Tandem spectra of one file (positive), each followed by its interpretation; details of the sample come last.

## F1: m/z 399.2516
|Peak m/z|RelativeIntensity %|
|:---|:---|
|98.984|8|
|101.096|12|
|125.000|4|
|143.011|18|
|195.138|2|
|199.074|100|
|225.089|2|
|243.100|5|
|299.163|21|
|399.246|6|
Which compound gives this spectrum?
Neutral formula C18H39O7P ([M+H]+); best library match Tri(butoxyethyl)phosphate, SMILES CCCCOCCOP(=O)(OCCOCCCC)OCCOCCCC. Isomers are not excluded. Class: Organic acids and derivatives / Organic phosphoric acids and derivatives. Retention 810 s.
Peaks: m/z 299.163 C12H28O6P+ (piece *OP(=O)(OCCOCCCC)OCCOCCCC); m/z 243.100 C8H20O6P+; m/z 225.089 C8H18O5P+; m/z 199.074 C6H16O5P+; m/z 143.011 C2H8O5P+; m/z 125.000 C2H6O4P+; m/z 101.096 C6H13O+ (piece *CCOCCCC); m/z 98.984 H4O4P+

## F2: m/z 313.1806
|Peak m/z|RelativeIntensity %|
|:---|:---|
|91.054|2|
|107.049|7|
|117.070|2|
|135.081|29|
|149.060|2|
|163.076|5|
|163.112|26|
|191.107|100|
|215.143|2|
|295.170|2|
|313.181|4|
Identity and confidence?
Ion formula C20H25O3+; adduct and structure open. Estimated probability 1.00. Retention 812 s.
Peaks: m/z 313.181 precursor; m/z 191.107 C12H15O2+; m/z 163.112 C11H15O+; m/z 163.076 C10H11O2+; m/z 135.081 C9H11O+; m/z 107.049 C7H7O+

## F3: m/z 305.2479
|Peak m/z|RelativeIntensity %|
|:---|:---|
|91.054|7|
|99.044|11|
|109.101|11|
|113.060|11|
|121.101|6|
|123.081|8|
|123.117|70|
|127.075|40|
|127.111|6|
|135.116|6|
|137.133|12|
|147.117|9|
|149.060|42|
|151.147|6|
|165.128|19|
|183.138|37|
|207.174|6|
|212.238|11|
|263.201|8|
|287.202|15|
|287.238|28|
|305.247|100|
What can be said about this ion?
Ion formula C20H33O2+; adduct and structure open. Estimated probability 1.00. Retention 958 s.
Peaks: m/z 305.247 precursor; m/z 287.238 C20H31O+; m/z 263.201 C17H27O2+; m/z 207.174 C14H23O+; m/z 183.138 C11H19O2+; m/z 165.128 C11H17O+; m/z 149.060 C9H9O2+; m/z 147.117 C11H15+; m/z 137.133 C10H17+; m/z 135.116 C10H15+; m/z 127.111 C8H15O+; m/z 127.075 C7H11O2+; m/z 123.117 C9H15+; m/z 123.081 C8H11O+; m/z 121.101 C9H13+; m/z 113.060 C6H9O2+; m/z 109.101 C8H13+; m/z 99.044 C5H7O2+; m/z 91.054 C7H7+

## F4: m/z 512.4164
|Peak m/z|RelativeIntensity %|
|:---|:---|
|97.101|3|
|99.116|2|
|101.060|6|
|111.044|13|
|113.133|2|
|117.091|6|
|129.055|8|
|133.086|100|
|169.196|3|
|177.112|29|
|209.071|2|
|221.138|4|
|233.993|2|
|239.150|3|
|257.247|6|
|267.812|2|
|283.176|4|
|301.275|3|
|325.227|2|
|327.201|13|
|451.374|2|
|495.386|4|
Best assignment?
Ion C26H58NO8+, likely [M+NH4]+ of C26H54O8; structure open. Likely class: Organooxygen compounds. Estimated probability 0.91. Retention 1018 s.
Structure candidates for C26H54O8 [M+NH4]+, most likely first: Dodecylheptaglycol, CCCCCCCCCCCCOCCOCCOCCOCCOCCOCCOCCO: 25%; CCCCCCCCCCC(C)OCCOCCOCCOCCOCCOCCOCCO (in silico): 4%; CCCCCCCC(CCCC)OCCOCCOCCOCCOCCOCCOCCO: 4%; none of these: 67%
Peaks: m/z 327.201 C14H31O8+; m/z 283.176 C12H27O7+; m/z 257.247 C16H33O2+; m/z 177.112 C8H17O4+; m/z 133.086 C6H13O3+; m/z 129.055 C6H9O3+; m/z 117.091 C6H13O2+; m/z 111.044 C6H7O2+; m/z 101.060 C5H9O2+

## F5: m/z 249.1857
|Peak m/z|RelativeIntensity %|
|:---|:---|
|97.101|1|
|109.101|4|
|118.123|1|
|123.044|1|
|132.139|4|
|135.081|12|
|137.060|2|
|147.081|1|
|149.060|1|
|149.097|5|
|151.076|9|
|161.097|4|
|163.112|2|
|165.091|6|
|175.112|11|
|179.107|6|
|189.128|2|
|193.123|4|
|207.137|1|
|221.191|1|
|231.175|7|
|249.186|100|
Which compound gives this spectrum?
Ion C16H25O2+, likely [M+H]+ of C16H24O2; structure open. Estimated probability 0.95. Retention 883 s.
Peaks: m/z 249.186 precursor; m/z 231.175 C16H23O+; m/z 221.191 C15H25O+; m/z 193.123 C12H17O2+; m/z 189.128 C13H17O+; m/z 179.107 C11H15O2+; m/z 175.112 C12H15O+; m/z 165.091 C10H13O2+; m/z 163.112 C11H15O+; m/z 161.097 C11H13O+; m/z 151.076 C9H11O2+; m/z 149.097 C10H13O+; m/z 149.060 C9H9O2+; m/z 147.081 C10H11O+; m/z 137.060 C8H9O2+; m/z 135.081 C9H11O+; m/z 123.044 C7H7O2+; m/z 109.101 C8H13+; m/z 97.101 C7H13+

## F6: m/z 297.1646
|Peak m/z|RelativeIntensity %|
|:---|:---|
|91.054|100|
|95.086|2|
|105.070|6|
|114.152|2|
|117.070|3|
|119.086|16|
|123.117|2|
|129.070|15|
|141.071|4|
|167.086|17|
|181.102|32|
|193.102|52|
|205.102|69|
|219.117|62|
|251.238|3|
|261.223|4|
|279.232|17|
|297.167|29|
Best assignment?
Ion formula C23H21+; adduct and structure open. Estimated probability 0.94. Retention 929 s.
Peaks: m/z 297.167 precursor; m/z 219.117 C17H15+; m/z 205.102 C16H13+; m/z 193.102 C15H13+; m/z 181.102 C14H13+; m/z 167.086 C13H11+; m/z 141.071 C11H9+; m/z 129.070 C10H9+; m/z 119.086 C9H11+; m/z 105.070 C8H9+; m/z 91.054 C7H7+

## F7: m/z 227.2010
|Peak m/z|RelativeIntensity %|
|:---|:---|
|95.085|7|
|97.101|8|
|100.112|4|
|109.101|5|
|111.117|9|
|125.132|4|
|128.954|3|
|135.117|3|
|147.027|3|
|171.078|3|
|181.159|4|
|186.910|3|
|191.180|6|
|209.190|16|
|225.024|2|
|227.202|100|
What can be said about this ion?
Ion C14H27O2+, likely [M+H]+ of C14H26O2; structure open. Estimated probability 0.96. Retention 858 s.
Peaks: m/z 227.202 precursor; m/z 209.190 C14H25O+; m/z 191.180 C14H23+; m/z 181.159 C12H21O+; m/z 125.132 C9H17+; m/z 111.117 C8H15+; m/z 109.101 C8H13+; m/z 97.101 C7H13+; m/z 95.085 C7H11+

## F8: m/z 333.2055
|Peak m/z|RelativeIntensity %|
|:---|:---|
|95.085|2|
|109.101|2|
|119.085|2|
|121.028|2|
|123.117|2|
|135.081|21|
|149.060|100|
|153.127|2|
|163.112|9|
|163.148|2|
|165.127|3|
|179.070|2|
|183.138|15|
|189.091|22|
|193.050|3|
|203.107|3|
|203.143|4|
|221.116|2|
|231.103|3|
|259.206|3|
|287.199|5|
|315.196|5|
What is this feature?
Ion formula C20H29O4+; adduct and structure open. Estimated probability 0.99. Retention 841 s.
Peaks: m/z 315.196 C20H27O3+; m/z 189.091 C12H13O2+; m/z 183.138 C11H19O2+; m/z 163.112 C11H15O+; m/z 149.060 C9H9O2+; m/z 135.081 C9H11O+

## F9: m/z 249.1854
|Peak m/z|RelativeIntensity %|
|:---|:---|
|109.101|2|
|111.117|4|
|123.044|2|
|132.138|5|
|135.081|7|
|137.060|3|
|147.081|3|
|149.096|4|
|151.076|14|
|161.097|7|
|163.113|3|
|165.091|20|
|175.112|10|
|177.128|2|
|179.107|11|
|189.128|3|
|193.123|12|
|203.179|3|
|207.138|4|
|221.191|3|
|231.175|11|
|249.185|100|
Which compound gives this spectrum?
Ion C16H25O2+, likely [M+H]+ of C16H24O2; structure open. Likely class: Organooxygen compounds. Estimated probability 0.94. Retention 820 s.
Peaks: m/z 249.185 precursor; m/z 231.175 C16H23O+; m/z 221.191 C15H25O+; m/z 207.138 C13H19O2+; m/z 203.179 C15H23+; m/z 193.123 C12H17O2+; m/z 189.128 C13H17O+; m/z 179.107 C11H15O2+; m/z 177.128 C12H17O+; m/z 175.112 C12H15O+; m/z 165.091 C10H13O2+; m/z 163.113 C11H15O+; m/z 161.097 C11H13O+; m/z 151.076 C9H11O2+; m/z 149.096 C10H13O+; m/z 147.081 C10H11O+; m/z 137.060 C8H9O2+; m/z 135.081 C9H11O+; m/z 123.044 C7H7O2+; m/z 111.117 C8H15+; m/z 109.101 C8H13+

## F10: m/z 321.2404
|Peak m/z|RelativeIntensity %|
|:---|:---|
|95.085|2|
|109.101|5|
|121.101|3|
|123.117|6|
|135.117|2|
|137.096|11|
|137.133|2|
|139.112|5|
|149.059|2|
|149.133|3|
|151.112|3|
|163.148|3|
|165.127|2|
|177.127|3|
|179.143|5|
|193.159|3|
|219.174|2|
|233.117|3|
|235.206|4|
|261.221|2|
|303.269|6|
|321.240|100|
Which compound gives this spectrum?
Ion formula C18H34NaO3+; adduct and structure open. Another ion of the same compound would help confirm this. Estimated probability 0.93. Retention 915 s.
Peaks: m/z 321.240 precursor; m/z 261.221 C18H29O+; m/z 235.206 C16H27O+; m/z 219.174 C15H23O+; m/z 193.159 C13H21O+; m/z 179.143 C12H19O+; m/z 165.127 C11H17O+; m/z 163.148 C12H19+; m/z 151.112 C10H15O+; m/z 149.133 C11H17+; m/z 139.112 C9H15O+; m/z 137.133 C10H17+; m/z 137.096 C9H13O+; m/z 135.117 C10H15+; m/z 123.117 C9H15+; m/z 121.101 C9H13+; m/z 109.101 C8H13+; m/z 95.085 C7H11+

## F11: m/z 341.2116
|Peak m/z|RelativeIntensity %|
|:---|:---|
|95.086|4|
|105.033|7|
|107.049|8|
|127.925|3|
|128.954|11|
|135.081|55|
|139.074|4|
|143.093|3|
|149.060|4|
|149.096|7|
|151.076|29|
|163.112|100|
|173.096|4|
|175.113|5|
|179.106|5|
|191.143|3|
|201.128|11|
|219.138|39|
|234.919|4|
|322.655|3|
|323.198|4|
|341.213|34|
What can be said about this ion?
Ion formula C22H29O3+; adduct and structure open. Estimated probability 1.00. Retention 1023 s.
Peaks: m/z 341.213 precursor; m/z 219.138 C14H19O2+; m/z 201.128 C14H17O+; m/z 179.106 C11H15O2+; m/z 163.112 C11H15O+; m/z 151.076 C9H11O2+; m/z 149.096 C10H13O+; m/z 149.060 C9H9O2+; m/z 135.081 C9H11O+; m/z 107.049 C7H7O+; m/z 105.033 C7H5O+

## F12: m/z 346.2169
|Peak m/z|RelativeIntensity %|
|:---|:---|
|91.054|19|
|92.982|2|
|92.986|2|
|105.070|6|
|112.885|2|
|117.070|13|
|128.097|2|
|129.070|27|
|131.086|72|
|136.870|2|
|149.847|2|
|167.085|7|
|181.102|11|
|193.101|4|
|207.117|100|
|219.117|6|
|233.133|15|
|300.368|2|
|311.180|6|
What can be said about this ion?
Best ion formula, uncertain: C24H28NO+. Estimated probability 0.82. Retention 962 s.
Peaks: m/z 311.180 C24H23+; m/z 233.133 C18H17+; m/z 219.117 C17H15+; m/z 207.117 C16H15+; m/z 193.101 C15H13+; m/z 181.102 C14H13+; m/z 167.085 C13H11+; m/z 131.086 C10H11+; m/z 129.070 C10H9+; m/z 117.070 C9H9+; m/z 105.070 C8H9+; m/z 91.054 C7H7+

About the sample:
Sample origin: Homo sapiens
Instrument: LTQ Orbitrap Velos
Study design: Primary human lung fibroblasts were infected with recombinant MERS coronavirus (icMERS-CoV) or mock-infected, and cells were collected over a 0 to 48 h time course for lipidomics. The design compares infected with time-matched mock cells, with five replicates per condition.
Sample: treatment: mock infection (no virus); method: lipidomics LC-MS/MS, positive mode, HSS T3, LTQ Orbitrap Velos; time: 24 h; material: primary lung fibroblasts
Title: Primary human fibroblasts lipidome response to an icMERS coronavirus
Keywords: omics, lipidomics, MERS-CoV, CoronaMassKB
